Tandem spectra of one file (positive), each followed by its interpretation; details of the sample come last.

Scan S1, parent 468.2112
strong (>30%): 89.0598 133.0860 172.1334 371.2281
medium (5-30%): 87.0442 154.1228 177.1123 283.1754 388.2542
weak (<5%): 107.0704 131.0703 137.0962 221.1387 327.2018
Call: Ion formula C16H38NO12S+; adduct and structure open. (p = 0.94). RT = 2.9 min.
Fragment ions: 371.2281 C16H35O9+ (H3NO3S lost); 327.2018 C14H31O8+; 283.1754 C12H27O7+; 177.1123 C8H17O4+; 172.1334 C9H18NO2+; 154.1228 C9H16NO+; 89.0598 C4H9O2+; 87.0442 C4H7O2+

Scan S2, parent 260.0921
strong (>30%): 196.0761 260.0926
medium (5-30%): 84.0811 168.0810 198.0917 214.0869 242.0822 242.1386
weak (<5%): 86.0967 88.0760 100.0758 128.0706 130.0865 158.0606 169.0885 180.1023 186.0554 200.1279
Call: Likely formula C14H13NO4 ([M+H]+, ion C14H14NO4+). (p = 0.85). RT = 1.1 min.
Fragment ions: 260.0926 C14H14NO4+ (precursor); 242.0822 C14H12NO3+ (H2O lost); 214.0869 C13H12NO2+ (CH2O2 lost); 198.0917 C13H12NO+ (CH2O3 lost); 196.0761 C13H10NO+ (CH2O2 + H2O lost); 186.0554 C11H8NO2+ (C3H6O2 lost); 169.0885 C12H11N+•; 168.0810 C12H10N+ (C2H4O4 lost); 158.0606 C10H8NO+; 128.0706 C6H10NO2+

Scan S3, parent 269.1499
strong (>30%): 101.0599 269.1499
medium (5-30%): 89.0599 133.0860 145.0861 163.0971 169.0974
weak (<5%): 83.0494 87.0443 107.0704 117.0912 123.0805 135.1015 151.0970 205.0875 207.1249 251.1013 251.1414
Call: Ion formula probably C13H21N2O4+. (p = 0.82). RT = 2.0 min.
Fragment ions: 269.1499 C13H21N2O4+ (precursor); 169.0974 C8H13N2O2+; 163.0971 C7H15O4+; 151.0970 C6H15O4+; 145.0861 C7H13O3+; 135.1015 C6H15O3+; 123.0805 C8H11O+; 117.0912 C6H13O2+; 107.0704 C4H11O3+; 101.0599 C5H9O2+; 89.0599 C4H9O2+; 87.0443 C4H7O2+; 83.0494 C5H7O+

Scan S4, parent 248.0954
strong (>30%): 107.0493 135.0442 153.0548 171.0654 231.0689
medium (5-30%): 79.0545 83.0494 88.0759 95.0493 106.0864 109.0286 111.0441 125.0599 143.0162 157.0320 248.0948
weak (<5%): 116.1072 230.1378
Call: Ion formula C10H18NO4S+; adduct and structure open. (p = 0.99). RT = 2.5 min.
Fragment ions: 248.0948 C10H18NO4S+ (precursor); 231.0689 C10H15O4S+ (NH3 lost); 171.0654 C8H11O4+ (C2H7NS lost); 157.0320 C7H9O2S+ (C3H9NO2 lost); 153.0548 C8H9O3+ (C2H9NOS lost); 143.0162 C6H7O2S+; 135.0442 C8H7O2+; 125.0599 C7H9O2+; 111.0441 C6H7O2+; 109.0286 C6H5O2+; 107.0493 C7H7O+; 95.0493 C6H7O+; 83.0494 C5H7O+; 79.0545 C6H7+

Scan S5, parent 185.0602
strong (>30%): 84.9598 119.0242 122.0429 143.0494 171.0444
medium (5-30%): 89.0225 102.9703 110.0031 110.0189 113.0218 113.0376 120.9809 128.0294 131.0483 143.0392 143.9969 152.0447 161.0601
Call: No confident match or formula. RT = 0.8 min

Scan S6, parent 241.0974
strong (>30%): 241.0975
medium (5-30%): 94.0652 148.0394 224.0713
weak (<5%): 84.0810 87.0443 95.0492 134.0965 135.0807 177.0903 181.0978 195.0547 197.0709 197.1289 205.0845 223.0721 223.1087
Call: Likely formula C14H12N2O2 ([M+H]+, ion C14H13N2O2+). (p = 0.95). RT = 3.0 min.
Fragment ions: 241.0975 C14H13N2O2+ (precursor); 224.0713 C14H10NO2+ (NH3 lost); 195.0547 C12H7N2O+ (C2H6O lost); 148.0394 C8H6NO2+ (C6H7N lost); 95.0492 C6H7O+; 94.0652 C6H8N+

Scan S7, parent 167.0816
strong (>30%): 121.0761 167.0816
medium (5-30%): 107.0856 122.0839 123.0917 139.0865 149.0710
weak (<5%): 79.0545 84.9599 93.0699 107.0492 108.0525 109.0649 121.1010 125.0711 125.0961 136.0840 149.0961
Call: Likely formula C8H10N2O2 ([M+H]+, ion C8H11N2O2+). (p = 0.97). RT = 2.9 min.
Fragment ions: 167.0816 C8H11N2O2+ (precursor); 149.0710 C8H9N2O+ (H2O lost); 139.0865 C7H11N2O+ (CO lost); 125.0711 C6H9N2O+ (C2H2O lost); 123.0917 C7H11N2+ (CO2 lost); 122.0839 C7H10N2+•; 121.0761 C7H9N2+ (CH2O2 lost); 109.0649 C7H9O+ (CH2N2O lost); 107.0492 C7H7O+ (CH4N2O lost); 93.0699 C7H9+ (CH2N2O2 lost); 79.0545 C6H7+ (C2H4N2O2 lost)

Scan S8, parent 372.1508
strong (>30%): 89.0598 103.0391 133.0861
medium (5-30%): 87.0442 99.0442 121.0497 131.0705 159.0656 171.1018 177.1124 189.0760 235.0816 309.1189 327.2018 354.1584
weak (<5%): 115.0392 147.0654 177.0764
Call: Likely formula C13H22O11 ([M+NH4]+, ion C13H26NO11+). Likely class: Carboxylic acids and derivatives. (p = 0.99). RT = 2.8 min.
Fragment ions: 309.1189 C12H21O9+ (CH5NO2 lost); 235.0816 C9H15O7+; 189.0760 C8H13O5+; 177.1124 C8H17O4+; 177.0764 C7H13O5+; 171.1018 C9H15O3+; 159.0656 C7H11O4+; 147.0654 C6H11O4+; 131.0705 C6H11O3+; 121.0497 C4H9O4+; 115.0392 C5H7O3+; 103.0391 C4H7O3+; 99.0442 C5H7O2+; 89.0598 C4H9O2+; 87.0442 C4H7O2+

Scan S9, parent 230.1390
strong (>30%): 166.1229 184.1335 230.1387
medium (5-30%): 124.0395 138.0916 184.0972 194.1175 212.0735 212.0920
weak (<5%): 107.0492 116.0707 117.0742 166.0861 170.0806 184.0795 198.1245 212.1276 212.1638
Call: Likely formula C11H19NO4 ([M+H]+, ion C11H20NO4+). (p = 0.94). RT = 2.3 min.
Chance of each structure for C11H19NO4 [M+H]+: 1-(5-carboxypentyl)pyrrolidine-2-carboxylic acid, O=C(O)CCCCCN1CCCC1C(=O)O 0.24; CC(C)CC(C(=O)O)N1CCCC1C(=O)O 0.13; O=C(O)CCCC(NC1CCCC1)C(=O)O 0.05; C=CCCCNC(CCCC(=O)O)C(=O)O (in silico) 0.03; not listed 0.55
Fragment ions: 230.1387 C11H20NO4+ (precursor); 194.1175 C11H16NO2+ (2 H2O lost); 184.1335 C10H18NO2+ (CH2O2 lost); 184.0972 C9H14NO3+ (C2H6O lost); 166.1229 C10H16NO+ (CH2O2 + H2O lost); 166.0861 C9H12NO2+ (C2H8O2 lost); 138.0916 C8H12NO+ (C3H8O3 lost); 124.0395 C6H6NO2+; 107.0492 C7H7O+

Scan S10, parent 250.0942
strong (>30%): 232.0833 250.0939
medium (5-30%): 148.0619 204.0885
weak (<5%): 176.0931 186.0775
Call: Likely formula C10H11N5O3 ([M+H]+, ion C10H12N5O3+). (p = 0.97). RT = 1.0 min.
Chance of each structure for C10H11N5O3 [M+H]+: O=C(O)C(=CCNc1ncnc2nc[nH]c12)CO (in silico) 0.08; 8,5'-Cyclo-2'-deoxyadenosine, Nc1ncnc2c1nc1n2C2CC(O)C(O2)C1O 0.06; not listed 0.86
Fragment ions: 250.0939 C10H12N5O3+ (precursor); 232.0833 C10H10N5O2+ (H2O lost); 204.0885 C9H10N5O+ (CH2O2 lost); 186.0775 C9H8N5+ (CH2O2 + H2O lost); 148.0619 C6H6N5+

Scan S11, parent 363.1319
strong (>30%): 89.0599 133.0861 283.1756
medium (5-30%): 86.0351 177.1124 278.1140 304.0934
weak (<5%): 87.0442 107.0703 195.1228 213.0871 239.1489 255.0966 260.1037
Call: Ion formula C12H27O10S+; adduct and structure open. Another ion of the same compound would help confirm this. (p = 0.92). RT = 2.4 min.
Fragment ions: 283.1756 C12H27O7+ (SO3 lost); 195.1228 C8H19O5+; 177.1124 C8H17O4+; 89.0599 C4H9O2+

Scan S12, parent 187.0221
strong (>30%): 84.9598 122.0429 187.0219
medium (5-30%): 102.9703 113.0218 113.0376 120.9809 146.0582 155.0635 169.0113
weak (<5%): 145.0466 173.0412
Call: Not annotated. RT = 0.8 min

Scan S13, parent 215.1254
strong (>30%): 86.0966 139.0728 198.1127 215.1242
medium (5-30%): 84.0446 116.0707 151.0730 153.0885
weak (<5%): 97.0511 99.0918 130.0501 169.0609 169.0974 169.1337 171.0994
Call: Likely formula C7H14N6O2 ([M+H]+, ion C7H15N6O2+). (p = 0.90). RT = 2.0 min.
Chance of each structure for C7H14N6O2 [M+H]+: 2-N,2-N-bis(methoxymethyl)-1,3,5-triazine-2,4,6-triamine, COCN(COC)c1nc(N)nc(N)n1 0.30; 2-N,4-N-bis(methoxymethyl)-1,3,5-triazine-2,4,6-triamine, COCNc1nc(N)nc(NCOC)n1 0.30; not listed 0.40
Fragment ions: 215.1242 C7H15N6O2+ (precursor); 84.0446 C4H6NO+

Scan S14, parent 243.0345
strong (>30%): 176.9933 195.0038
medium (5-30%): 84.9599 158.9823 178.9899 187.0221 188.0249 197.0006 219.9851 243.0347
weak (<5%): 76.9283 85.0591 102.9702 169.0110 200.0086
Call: No annotation. RT = 0.8 min

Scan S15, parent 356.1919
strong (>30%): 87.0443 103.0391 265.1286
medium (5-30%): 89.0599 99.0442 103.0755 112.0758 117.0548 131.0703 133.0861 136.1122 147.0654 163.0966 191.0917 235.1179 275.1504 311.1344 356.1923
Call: Ion formula C14H30NO9+; adduct and structure open. (p = 0.96). RT = 3.1 min.
Fragment ions: 356.1923 C14H30NO9+ (precursor); 311.1344 C12H23O9+ (C2H7N lost); 265.1286 C11H21O7+ (C3H9NO2 lost); 235.1179 C10H19O6+; 191.0917 C8H15O5+; 163.0966 C7H15O4+; 147.0654 C6H11O4+; 131.0703 C6H11O3+; 117.0548 C5H9O3+; 103.0755 C5H11O2+; 103.0391 C4H7O3+; 99.0442 C5H7O2+; 89.0599 C4H9O2+; 87.0443 C4H7O2+

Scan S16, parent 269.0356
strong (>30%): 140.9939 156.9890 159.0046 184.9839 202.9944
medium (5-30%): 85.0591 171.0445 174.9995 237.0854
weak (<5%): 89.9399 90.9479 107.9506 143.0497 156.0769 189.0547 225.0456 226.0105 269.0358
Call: Unassigned. RT = 0.8 min

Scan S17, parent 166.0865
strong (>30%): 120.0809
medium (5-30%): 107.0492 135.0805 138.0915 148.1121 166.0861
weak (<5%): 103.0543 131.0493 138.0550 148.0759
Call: C9H11NO2, seen as [M+H]+. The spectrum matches Phenylalanine, c1(CC(N)C(=O)O)ccccc1 (MSI level 2). RT = 1.6 min.
Fragment ions: 166.0861 C9H12NO2+ (precursor); 131.0493 C9H7O+ (H2O + NH3 lost); 120.0809 C8H10N+ (CH2O2 lost); 107.0492 C7H7O+ (C2H5NO lost); 103.0543 C8H7+ (CH5NO2 lost)

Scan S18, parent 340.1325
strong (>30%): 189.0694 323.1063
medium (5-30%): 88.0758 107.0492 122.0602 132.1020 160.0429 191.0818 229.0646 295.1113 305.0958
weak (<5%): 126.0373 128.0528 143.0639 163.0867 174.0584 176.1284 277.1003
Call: Ion formula C15H22N3O4S+; adduct and structure open. (p = 1.00). RT = 2.1 min.
Fragment ions: 323.1063 C15H19N2O4S+ (NH3 lost); 305.0958 C15H17N2O3S+ (H2O + NH3 lost); 295.1113 C14H19N2O3S+ (CH3NO lost); 277.1003 C14H17N2O2S+ (CH5NO2 lost); 229.0646 C9H13N2O3S+; 191.0818 C10H11N2O2+; 189.0694 C7H13N2O2S+; 174.0584 C7H12NO2S+; 163.0867 C9H11N2O+; 160.0429 C6H10NO2S+; 132.1020 C6H14NO2+; 126.0373 C6H8NS+; 122.0602 C7H8NO+; 107.0492 C7H7O+; 88.0758 C4H10NO+

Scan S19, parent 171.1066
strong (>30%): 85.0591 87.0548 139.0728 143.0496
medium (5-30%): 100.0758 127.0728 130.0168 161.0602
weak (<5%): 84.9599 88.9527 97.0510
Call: No confident match or formula. RT = 0.9 min

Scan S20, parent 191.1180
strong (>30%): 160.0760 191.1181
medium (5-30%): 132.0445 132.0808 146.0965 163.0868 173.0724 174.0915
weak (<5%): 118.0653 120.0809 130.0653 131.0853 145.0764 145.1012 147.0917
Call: [M+H]+ of C11H14N2O. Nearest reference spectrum alline, C12Nc3ccccc3C1(O)CCN2C; the fit is partial, so an isomer is as likely. RT = 2.1 min.
Fragment ions: 191.1181 C11H15N2O+ (precursor); 160.0760 C10H10NO+ (CH5N lost); 132.0808 C9H10N+ (C2H5NO lost); 132.0445 C8H6NO+ (C3H9N lost); 130.0653 C9H8N+ (C2H7NO lost); 118.0653 C8H8N+ (C3H7NO lost)

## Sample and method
Source given for the study: environmental samples
MS platform: Q Exactive
Material: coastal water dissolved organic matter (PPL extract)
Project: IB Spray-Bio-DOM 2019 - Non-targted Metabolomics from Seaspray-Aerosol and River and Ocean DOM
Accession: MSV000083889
